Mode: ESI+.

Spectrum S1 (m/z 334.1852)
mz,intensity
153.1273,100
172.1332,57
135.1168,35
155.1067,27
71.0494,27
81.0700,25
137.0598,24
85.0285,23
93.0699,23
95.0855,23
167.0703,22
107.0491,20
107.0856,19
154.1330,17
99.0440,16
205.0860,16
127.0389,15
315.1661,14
Ion formula probably C15H28NO7+. Eluted at 134 s.
Annotated peaks: 315.1661: C15H25NO6+•; 205.0860: C12H13O3+; 172.1332: C9H18NO2+; 167.0703: C9H11O3+; 155.1067: C9H15O2+; 153.1273: C10H17O+; 137.0598: C8H9O2+; 135.1168: C10H15+; 127.0389: C6H7O3+; 107.0856: C8H11+; 107.0491: C7H7O+; 99.0440: C5H7O2+; 95.0855: C7H11+; 93.0699: C7H9+; 85.0285: C4H5O2+; 81.0700: C6H9+; 71.0494: C4H7O+

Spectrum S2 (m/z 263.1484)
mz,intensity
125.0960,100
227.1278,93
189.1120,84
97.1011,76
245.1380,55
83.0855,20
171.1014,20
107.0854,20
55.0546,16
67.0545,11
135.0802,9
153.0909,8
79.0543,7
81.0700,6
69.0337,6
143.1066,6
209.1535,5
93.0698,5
[M+H]+ of C12H22O6. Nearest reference: MG 9:1;O2; the fit is partial. Eluted at 135 s.
Annotated peaks: 245.1380: C12H21O5+; 227.1278: C12H19O4+; 189.1120: C9H17O4+; 171.1014: C9H15O3+; 153.0909: C9H13O2+; 143.1066: C8H15O2+; 135.0802: C9H11O+; 125.0960: C8H13O+; 107.0854: C8H11+; 97.1011: C7H13+; 93.0698: C7H9+; 83.0855: C6H11+; 81.0700: C6H9+; 79.0543: C6H7+; 69.0337: C4H5O+; 67.0545: C5H7+; 55.0546: C4H7+

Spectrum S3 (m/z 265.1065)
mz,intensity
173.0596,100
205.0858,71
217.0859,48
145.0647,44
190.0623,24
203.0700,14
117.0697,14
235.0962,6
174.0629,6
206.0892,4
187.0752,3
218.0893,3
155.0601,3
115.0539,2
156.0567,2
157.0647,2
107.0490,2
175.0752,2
Ion formula C14H17O5+; adduct and structure open. Eluted at 136 s.
Annotated peaks: 235.0962: C13H15O4+; 217.0859: C13H13O3+; 205.0858: C12H13O3+; 203.0700: C12H11O3+; 190.0623: C11H10O3+•; 173.0596: C11H9O2+; 145.0647: C10H9O+; 117.0697: C9H9+

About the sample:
Source given for the study: environmental samples
Mass spectrometer: Q Exactive
Preparation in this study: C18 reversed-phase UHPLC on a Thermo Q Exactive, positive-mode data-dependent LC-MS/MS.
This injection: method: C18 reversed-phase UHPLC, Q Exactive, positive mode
Data set: EMP 500 Metabolomics
Keywords: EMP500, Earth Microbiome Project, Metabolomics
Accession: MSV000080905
